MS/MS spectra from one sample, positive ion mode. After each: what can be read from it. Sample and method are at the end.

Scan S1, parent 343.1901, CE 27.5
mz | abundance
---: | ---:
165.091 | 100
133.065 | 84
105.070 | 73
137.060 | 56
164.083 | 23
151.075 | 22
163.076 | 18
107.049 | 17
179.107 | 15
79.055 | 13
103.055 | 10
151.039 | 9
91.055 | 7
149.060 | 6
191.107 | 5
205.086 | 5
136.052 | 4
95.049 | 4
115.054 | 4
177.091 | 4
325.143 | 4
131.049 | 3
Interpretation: The ion is C21H27O4+. (p = 1.00).
Peak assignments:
  79.055 C6H7+
  91.055 C7H7+
  103.055 C8H7+
  105.070 C8H9+
  107.049 C7H7O+
  133.065 C9H9O+
  137.060 C8H9O2+
  149.060 C9H9O2+
  151.039 C8H7O3+
  151.075 C9H11O2+
  163.076 C10H11O2+
  164.083 C10H12O2+•
  165.091 C10H13O2+
  179.107 C11H15O2+
  191.107 C12H15O2+
  205.086 C12H13O3+

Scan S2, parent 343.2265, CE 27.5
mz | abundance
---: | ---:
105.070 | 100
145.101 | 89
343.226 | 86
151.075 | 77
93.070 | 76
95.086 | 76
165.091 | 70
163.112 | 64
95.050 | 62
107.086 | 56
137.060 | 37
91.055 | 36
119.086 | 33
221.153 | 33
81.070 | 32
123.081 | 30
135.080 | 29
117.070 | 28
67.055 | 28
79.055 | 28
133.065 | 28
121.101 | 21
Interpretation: The ion is C22H31O3+. (p = 1.00).
Peak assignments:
  67.055 C5H7+
  79.055 C6H7+
  81.070 C6H9+
  91.055 C7H7+
  93.070 C7H9+
  95.050 C6H7O+
  95.086 C7H11+
  105.070 C8H9+
  107.086 C8H11+
  117.070 C9H9+
  119.086 C9H11+
  121.101 C9H13+
  123.081 C8H11O+
  133.065 C9H9O+
  135.080 C9H11O+
  137.060 C8H9O2+
  145.101 C11H13+
  151.075 C9H11O2+
  163.112 C11H15O+
  165.091 C10H13O2+
  221.153 C14H21O2+
  343.226 precursor

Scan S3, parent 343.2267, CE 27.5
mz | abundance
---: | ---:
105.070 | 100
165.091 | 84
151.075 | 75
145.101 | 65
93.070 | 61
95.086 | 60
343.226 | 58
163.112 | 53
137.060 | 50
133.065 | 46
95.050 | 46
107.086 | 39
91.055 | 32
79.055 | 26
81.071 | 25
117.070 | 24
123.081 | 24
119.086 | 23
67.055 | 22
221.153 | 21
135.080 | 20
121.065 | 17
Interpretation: The ion is C22H31O3+. (p = 1.00).
Peak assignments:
  67.055 C5H7+
  79.055 C6H7+
  81.071 C6H9+
  91.055 C7H7+
  93.070 C7H9+
  95.050 C6H7O+
  95.086 C7H11+
  105.070 C8H9+
  107.086 C8H11+
  117.070 C9H9+
  119.086 C9H11+
  121.065 C8H9O+
  123.081 C8H11O+
  133.065 C9H9O+
  135.080 C9H11O+
  137.060 C8H9O2+
  145.101 C11H13+
  151.075 C9H11O2+
  163.112 C11H15O+
  165.091 C10H13O2+
  221.153 C14H21O2+
  343.226 precursor

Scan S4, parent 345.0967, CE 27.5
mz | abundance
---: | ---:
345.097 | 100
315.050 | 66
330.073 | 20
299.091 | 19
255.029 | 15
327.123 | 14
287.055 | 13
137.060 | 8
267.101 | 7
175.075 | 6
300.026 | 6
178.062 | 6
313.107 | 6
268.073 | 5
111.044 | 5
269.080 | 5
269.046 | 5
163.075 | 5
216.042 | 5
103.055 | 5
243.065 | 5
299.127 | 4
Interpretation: The ion is C18H17O7+. (p = 1.00).
Peak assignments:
  103.055 C8H7+
  111.044 C6H7O2+
  137.060 C8H9O2+
  163.075 C10H11O2+
  175.075 C11H11O2+
  243.065 C14H11O4+
  267.101 C17H15O3+ loss of CH2O4
  287.055 C15H11O6+ loss of C3H6O
  299.091 C17H15O5+ loss of CH2O2
  315.050 C16H11O7+ loss of C2H6
  330.073 C17H14O7+•
  345.097 precursor

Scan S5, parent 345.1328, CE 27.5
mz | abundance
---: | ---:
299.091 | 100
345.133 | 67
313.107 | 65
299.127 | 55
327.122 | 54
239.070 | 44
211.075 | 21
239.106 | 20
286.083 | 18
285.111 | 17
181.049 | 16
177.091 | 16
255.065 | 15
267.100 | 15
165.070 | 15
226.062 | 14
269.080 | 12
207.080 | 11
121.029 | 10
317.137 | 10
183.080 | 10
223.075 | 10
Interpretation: Ion C19H21O6+, likely [M+H]+ of C19H20O6; structure open. (p = 1.00).
Candidates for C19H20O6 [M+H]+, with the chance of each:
  COc1cc(-c2oc3c(O)cc(CCCO)c(C)c3c2O)ccc1O: 0.08
  COc1cc(-c2cc3cc(CCCO)cc(OC)c3o2)cc(O)c1O (in silico): 0.05
  other: 0.87
Peak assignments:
  121.029 C7H5O2+
  165.070 C13H9+
  177.091 C11H13O2+
  181.049 C9H9O4+
  183.080 C13H11O+
  207.080 C15H11O+
  211.075 C14H11O2+
  223.075 C15H11O2+
  226.062 C14H10O3+•
  239.070 C15H11O3+
  239.106 C16H15O2+
  255.065 C15H11O4+ loss of C4H10O2
  269.080 C16H13O4+ loss of C3H8O2
  286.083 C16H14O5+•
  299.091 C17H15O5+ loss of C2H6O
  299.127 C18H19O4+ loss of CH2O2
  313.107 C18H17O5+ loss of CH4O
  327.122 C19H19O5+ loss of H2O
  345.133 precursor

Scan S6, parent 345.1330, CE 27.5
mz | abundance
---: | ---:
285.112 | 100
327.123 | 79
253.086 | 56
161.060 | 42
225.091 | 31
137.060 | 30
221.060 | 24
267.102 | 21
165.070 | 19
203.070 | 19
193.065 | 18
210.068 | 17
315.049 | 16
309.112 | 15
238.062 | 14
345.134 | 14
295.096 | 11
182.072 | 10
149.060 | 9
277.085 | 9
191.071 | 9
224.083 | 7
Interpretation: Ion C19H21O6+, likely [M+H]+ of C19H20O6; structure open. (p = 0.80).
Peak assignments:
  137.060 C8H9O2+
  149.060 C9H9O2+
  161.060 C10H9O2+
  165.070 C13H9+
  191.071 C11H11O3+
  193.065 C14H9O+
  203.070 C12H11O3+
  210.068 C14H10O2+•
  225.091 C15H13O2+
  238.062 C15H10O3+•
  253.086 C16H13O3+ loss of C3H8O3
  267.102 C17H15O3+ loss of C2H6O3
  285.112 C17H17O4+ loss of C2H4O2
  295.096 C18H15O4+ loss of CH6O2
  309.112 C19H17O4+ loss of 2 H2O
  327.123 C19H19O5+ loss of H2O
  345.134 precursor

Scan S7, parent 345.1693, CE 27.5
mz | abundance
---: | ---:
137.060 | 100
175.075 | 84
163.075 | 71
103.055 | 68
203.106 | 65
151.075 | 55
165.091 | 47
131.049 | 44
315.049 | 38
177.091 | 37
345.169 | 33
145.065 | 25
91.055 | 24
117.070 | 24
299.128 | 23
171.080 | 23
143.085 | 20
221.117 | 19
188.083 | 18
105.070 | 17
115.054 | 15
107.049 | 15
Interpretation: The ion is C20H25O5+. (p = 1.00).
Peak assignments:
  91.055 C7H7+
  103.055 C8H7+
  105.070 C8H9+
  107.049 C7H7O+
  115.054 C9H7+
  117.070 C9H9+
  131.049 C9H7O+
  137.060 C8H9O2+
  143.085 C11H11+
  145.065 C10H9O+
  151.075 C9H11O2+
  163.075 C10H11O2+
  165.091 C10H13O2+
  171.080 C12H11O+
  175.075 C11H11O2+
  177.091 C11H13O2+
  188.083 C12H12O2+•
  203.106 C13H15O2+
  221.117 C13H17O3+
  299.128 C18H19O4+ loss of C2H6O
  345.169 precursor

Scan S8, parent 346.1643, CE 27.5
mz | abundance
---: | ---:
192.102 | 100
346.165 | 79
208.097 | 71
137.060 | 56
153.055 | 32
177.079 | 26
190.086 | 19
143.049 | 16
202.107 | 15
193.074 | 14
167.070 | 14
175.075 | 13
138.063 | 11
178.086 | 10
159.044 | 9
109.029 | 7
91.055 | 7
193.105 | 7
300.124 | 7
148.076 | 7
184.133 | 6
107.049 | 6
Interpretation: Ion C19H24NO5+, likely [M+H]+ of C19H23NO5; structure open. (p = 0.97).
Peak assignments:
  91.055 C7H7+
  107.049 C7H7O+
  109.029 C6H5O2+
  137.060 C8H9O2+
  143.049 C10H7O+
  148.076 C9H10NO+
  153.055 C8H9O3+
  159.044 C10H7O2+
  167.070 C9H11O3+
  175.075 C11H11O2+
  177.079 C10H11NO2+•
  178.086 C10H12NO2+
  184.133 C10H18NO2+
  190.086 C11H12NO2+
  192.102 C11H14NO2+
  193.074 C10H11NO3+•
  202.107 C9H16NO4+
  208.097 C11H14NO3+
  300.124 C17H18NO4+ loss of C2H6O
  346.165 precursor

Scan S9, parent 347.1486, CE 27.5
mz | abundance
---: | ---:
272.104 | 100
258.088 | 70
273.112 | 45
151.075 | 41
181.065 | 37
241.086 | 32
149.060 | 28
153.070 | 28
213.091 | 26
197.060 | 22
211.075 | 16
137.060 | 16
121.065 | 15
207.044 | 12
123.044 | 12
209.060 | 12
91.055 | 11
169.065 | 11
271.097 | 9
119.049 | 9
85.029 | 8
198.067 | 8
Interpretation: The ion is C19H23O6+. (p = 0.97).
Peak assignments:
  85.029 C4H5O2+
  91.055 C7H7+
  119.049 C8H7O+
  121.065 C8H9O+
  123.044 C7H7O2+
  137.060 C8H9O2+
  149.060 C9H9O2+
  151.075 C9H11O2+
  153.070 C12H9+
  169.065 C12H9O+
  181.065 C13H9O+
  197.060 C13H9O2+
  211.075 C14H11O2+
  213.091 C14H13O2+
  241.086 C15H13O3+
  258.088 C15H14O4+•
  271.097 C16H15O4+ loss of C3H8O2
  272.104 C16H16O4+•
  273.112 C16H17O4+ loss of C3H6O2

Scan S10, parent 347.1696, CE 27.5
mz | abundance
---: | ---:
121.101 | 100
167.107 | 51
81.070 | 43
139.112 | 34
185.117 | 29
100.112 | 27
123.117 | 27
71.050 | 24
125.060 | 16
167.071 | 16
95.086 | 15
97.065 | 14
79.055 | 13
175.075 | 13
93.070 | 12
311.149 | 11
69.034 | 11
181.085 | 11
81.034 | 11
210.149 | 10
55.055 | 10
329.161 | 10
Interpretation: The ion is C16H27O8+. (p = 1.00).
Peak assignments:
  55.055 C4H7+
  69.034 C4H5O+
  71.050 C4H7O+
  79.055 C6H7+
  81.034 C5H5O+
  81.070 C6H9+
  93.070 C7H9+
  95.086 C7H11+
  97.065 C6H9O+
  121.101 C9H13+
  123.117 C9H15+
  125.060 C7H9O2+
  139.112 C9H15O+
  167.071 C9H11O3+
  167.107 C10H15O2+
  175.075 C11H11O2+
  181.085 C10H13O3+
  185.117 C10H17O3+
  311.149 C16H23O6+ loss of 2 H2O

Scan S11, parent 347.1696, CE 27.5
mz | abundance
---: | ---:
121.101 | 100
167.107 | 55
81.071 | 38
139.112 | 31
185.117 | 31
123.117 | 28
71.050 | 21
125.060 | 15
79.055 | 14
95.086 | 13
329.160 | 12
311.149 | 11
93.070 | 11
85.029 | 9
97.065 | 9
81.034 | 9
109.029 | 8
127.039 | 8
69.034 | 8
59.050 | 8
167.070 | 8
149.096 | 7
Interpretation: The ion is C16H27O8+. (p = 1.00).
Peak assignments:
  59.050 C3H7O+
  69.034 C4H5O+
  71.050 C4H7O+
  79.055 C6H7+
  81.034 C5H5O+
  81.071 C6H9+
  85.029 C4H5O2+
  93.070 C7H9+
  95.086 C7H11+
  97.065 C6H9O+
  109.029 C6H5O2+
  121.101 C9H13+
  123.117 C9H15+
  125.060 C7H9O2+
  127.039 C6H7O3+
  139.112 C9H15O+
  149.096 C10H13O+
  167.070 C9H11O3+
  167.107 C10H15O2+
  185.117 C10H17O3+
  311.149 C16H23O6+ loss of 2 H2O
  329.160 C16H25O7+ loss of H2O

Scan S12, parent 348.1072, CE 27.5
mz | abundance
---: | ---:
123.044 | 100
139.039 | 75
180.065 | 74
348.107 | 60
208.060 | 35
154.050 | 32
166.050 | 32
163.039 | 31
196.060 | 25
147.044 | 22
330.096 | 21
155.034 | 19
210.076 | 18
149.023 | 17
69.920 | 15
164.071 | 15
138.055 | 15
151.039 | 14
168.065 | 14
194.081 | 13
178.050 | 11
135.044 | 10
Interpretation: Ion C17H18NO7+, likely [M+H]+ of C17H17NO7; structure open. (p = 0.92).
Peak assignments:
  123.044 C7H7O2+
  135.044 C8H7O2+
  138.055 C7H8NO2+
  139.039 C7H7O3+
  147.044 C9H7O2+
  149.023 C8H5O3+
  151.039 C8H7O3+
  154.050 C7H8NO3+
  155.034 C7H7O4+
  163.039 C9H7O3+
  164.071 C9H10NO2+
  166.050 C8H8NO3+
  168.065 C8H10NO3+
  178.050 C9H8NO3+
  180.065 C9H10NO3+
  194.081 C10H12NO3+
  196.060 C9H10NO4+
  208.060 C10H10NO4+
  210.076 C10H12NO4+
  330.096 C17H16NO6+ loss of H2O
  348.107 precursor

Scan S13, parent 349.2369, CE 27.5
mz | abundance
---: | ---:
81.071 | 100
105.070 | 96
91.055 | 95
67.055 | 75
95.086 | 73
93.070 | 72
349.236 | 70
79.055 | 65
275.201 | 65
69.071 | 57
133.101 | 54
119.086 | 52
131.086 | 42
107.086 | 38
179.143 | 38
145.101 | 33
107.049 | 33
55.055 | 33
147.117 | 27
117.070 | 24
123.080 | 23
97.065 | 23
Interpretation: The ion is C21H33O4+. (p = 1.00).
Candidates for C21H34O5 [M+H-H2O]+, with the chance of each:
  CCC=CCC1C(=O)C=CC1CCCCCCCC(=O)OCC(O)CO: 0.38
  other: 0.62
Peak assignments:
  55.055 C4H7+
  67.055 C5H7+
  69.071 C5H9+
  79.055 C6H7+
  81.071 C6H9+
  91.055 C7H7+
  93.070 C7H9+
  95.086 C7H11+
  97.065 C6H9O+
  105.070 C8H9+
  107.049 C7H7O+
  107.086 C8H11+
  117.070 C9H9+
  119.086 C9H11+
  123.080 C8H11O+
  131.086 C10H11+
  133.101 C10H13+
  145.101 C11H13+
  147.117 C11H15+
  179.143 C12H19O+
  275.201 C18H27O2+ loss of C3H6O2
  349.236 precursor

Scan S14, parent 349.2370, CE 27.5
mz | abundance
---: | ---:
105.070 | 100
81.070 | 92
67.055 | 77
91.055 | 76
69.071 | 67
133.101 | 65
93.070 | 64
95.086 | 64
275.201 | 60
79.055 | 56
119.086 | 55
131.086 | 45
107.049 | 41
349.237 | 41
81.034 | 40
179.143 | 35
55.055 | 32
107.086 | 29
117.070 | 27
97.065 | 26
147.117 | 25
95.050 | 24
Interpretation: The ion is C21H33O4+. (p = 1.00).
Candidates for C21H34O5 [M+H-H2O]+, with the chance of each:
  CCC=CCC1C(=O)C=CC1CCCCCCCC(=O)OCC(O)CO: 0.38
  other: 0.62
Peak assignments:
  55.055 C4H7+
  67.055 C5H7+
  69.071 C5H9+
  79.055 C6H7+
  81.034 C5H5O+
  81.070 C6H9+
  91.055 C7H7+
  93.070 C7H9+
  95.050 C6H7O+
  95.086 C7H11+
  97.065 C6H9O+
  105.070 C8H9+
  107.049 C7H7O+
  107.086 C8H11+
  117.070 C9H9+
  119.086 C9H11+
  131.086 C10H11+
  133.101 C10H13+
  147.117 C11H15+
  179.143 C12H19O+
  275.201 C18H27O2+ loss of C3H6O2
  349.237 precursor

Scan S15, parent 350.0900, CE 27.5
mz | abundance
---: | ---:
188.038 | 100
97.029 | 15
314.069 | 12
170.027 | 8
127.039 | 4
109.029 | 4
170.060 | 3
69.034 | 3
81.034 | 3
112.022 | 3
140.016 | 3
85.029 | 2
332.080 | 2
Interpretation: Best ion formula, uncertain: C13H20NO8S+. (p = 0.85).
Peak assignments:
  97.029 C5H5O2+
  127.039 C6H7O3+
  170.027 C7H8NO2S+
  188.038 C7H10NO3S+
  314.069 C13H16NO6S+ loss of 2 H2O

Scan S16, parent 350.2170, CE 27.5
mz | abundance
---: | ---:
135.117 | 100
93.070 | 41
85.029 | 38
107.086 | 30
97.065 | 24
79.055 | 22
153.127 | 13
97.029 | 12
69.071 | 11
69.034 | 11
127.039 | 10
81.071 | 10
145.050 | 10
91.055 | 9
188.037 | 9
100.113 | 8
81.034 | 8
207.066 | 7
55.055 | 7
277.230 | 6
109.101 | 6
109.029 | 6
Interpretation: The ion is C16H32NO7+. Likely class: Prenol lipids. (p = 1.00).
Peak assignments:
  55.055 C4H7+
  69.034 C4H5O+
  69.071 C5H9+
  79.055 C6H7+
  81.034 C5H5O+
  81.071 C6H9+
  85.029 C4H5O2+
  91.055 C7H7+
  93.070 C7H9+
  97.029 C5H5O2+
  97.065 C6H9O+
  107.086 C8H11+
  109.029 C6H5O2+
  109.101 C8H13+
  127.039 C6H7O3+
  135.117 C10H15+
  145.050 C6H9O4+
  153.127 C10H17O+

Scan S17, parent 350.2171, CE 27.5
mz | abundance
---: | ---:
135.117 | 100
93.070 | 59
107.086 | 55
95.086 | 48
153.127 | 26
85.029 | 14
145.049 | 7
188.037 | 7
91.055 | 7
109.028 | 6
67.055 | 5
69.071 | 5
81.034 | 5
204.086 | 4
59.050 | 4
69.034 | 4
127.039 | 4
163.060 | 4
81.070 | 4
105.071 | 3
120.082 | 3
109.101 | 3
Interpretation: Ion C16H32NO7+, likely [M+NH4]+ of C16H28O7; structure open. Likely class: Prenol lipids. (p = 0.98).
Candidates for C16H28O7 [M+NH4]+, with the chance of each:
  CC(C)C1(OC2OC(CO)C(O)C(O)C2O)CC=C(CO)CC1: 0.05
  CC(C)=CCC(O)C(C)=CCOC1OC(CO)C(O)C(O)C1O: 0.05
  other: 0.90
Peak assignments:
  67.055 C5H7+
  69.071 C5H9+
  81.034 C5H5O+
  85.029 C4H5O2+
  91.055 C7H7+
  93.070 C7H9+
  95.086 C7H11+
  107.086 C8H11+
  109.028 C6H5O2+
  135.117 C10H15+
  145.049 C6H9O4+
  153.127 C10H17O+
  204.086 C8H14NO5+

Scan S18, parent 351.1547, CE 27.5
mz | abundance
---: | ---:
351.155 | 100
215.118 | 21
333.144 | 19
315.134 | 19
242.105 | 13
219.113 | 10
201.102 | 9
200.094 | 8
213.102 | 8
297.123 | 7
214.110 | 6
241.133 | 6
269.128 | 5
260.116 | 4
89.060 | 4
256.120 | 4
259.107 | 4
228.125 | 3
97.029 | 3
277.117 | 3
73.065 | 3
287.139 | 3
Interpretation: Ion C17H23N2O6+, likely [M+H]+ of C17H22N2O6; structure open. (p = 0.79).
Peak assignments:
  73.065 C4H9O+
  89.060 C4H9O2+
  97.029 C5H5O2+
  200.094 C12H12N2O+•
  201.102 C12H13N2O+
  213.102 C13H13N2O+
  214.110 C13H14N2O+•
  215.118 C13H15N2O+
  219.113 C12H15N2O2+
  228.125 C14H16N2O+•
  241.133 C15H17N2O+
  242.105 C14H14N2O2+•
  256.120 C15H16N2O2+•
  259.107 C14H15N2O3+ loss of C3H8O3
  260.116 C14H16N2O3+•
  269.128 C16H17N2O2+ loss of CH6O4
  287.139 C16H19N2O3+ loss of CH2O2 + H2O
  297.123 C17H17N2O3+ loss of 3 H2O
  315.134 C17H19N2O4+ loss of 2 H2O
  333.144 C17H21N2O5+ loss of H2O
  351.155 precursor

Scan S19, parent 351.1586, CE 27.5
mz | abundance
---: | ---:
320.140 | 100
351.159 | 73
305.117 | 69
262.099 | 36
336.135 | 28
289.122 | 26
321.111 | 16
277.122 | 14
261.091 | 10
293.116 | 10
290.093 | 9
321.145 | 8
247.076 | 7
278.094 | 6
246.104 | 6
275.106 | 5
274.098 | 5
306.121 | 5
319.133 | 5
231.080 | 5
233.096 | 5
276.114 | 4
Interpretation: The ion is C22H23O4+. (p = 0.99).
Peak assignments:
  231.080 C17H11O+
  233.096 C17H13O+
  247.076 C17H11O2+
  261.091 C18H13O2+ loss of C4H10O2
  262.099 C18H14O2+•
  277.122 C19H17O2+ loss of C3H6O2
  289.122 C20H17O2+ loss of C2H6O2
  305.117 C20H17O3+ loss of C2H6O
  319.133 C21H19O3+ loss of CH4O
  320.140 C21H20O3+•
  321.111 C20H17O4+ loss of C2H6
  336.135 C21H20O4+•
  351.159 precursor

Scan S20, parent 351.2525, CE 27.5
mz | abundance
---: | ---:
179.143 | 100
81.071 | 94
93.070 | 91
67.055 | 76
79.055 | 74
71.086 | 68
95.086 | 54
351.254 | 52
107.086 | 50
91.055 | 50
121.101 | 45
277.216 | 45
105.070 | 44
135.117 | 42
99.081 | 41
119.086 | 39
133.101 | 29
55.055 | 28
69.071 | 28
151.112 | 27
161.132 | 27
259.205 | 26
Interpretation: The ion is C21H35O4+. (p = 1.00).
Peak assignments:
  55.055 C4H7+
  67.055 C5H7+
  69.071 C5H9+
  71.086 C5H11+
  79.055 C6H7+
  81.071 C6H9+
  91.055 C7H7+
  93.070 C7H9+
  95.086 C7H11+
  99.081 C6H11O+
  105.070 C8H9+
  107.086 C8H11+
  119.086 C9H11+
  121.101 C9H13+
  133.101 C10H13+
  135.117 C10H15+
  151.112 C10H15O+
  161.132 C12H17+
  179.143 C12H19O+
  259.205 C18H27O+ loss of C3H8O3
  277.216 C18H29O2+ loss of C3H6O2
  351.254 precursor

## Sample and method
Organism listed for the study: Cinnamomum camphora
MS platform: Q Exactive
Title: Reference metabolome of Cinnamomum camphora, several tissues, redundant spectra removed
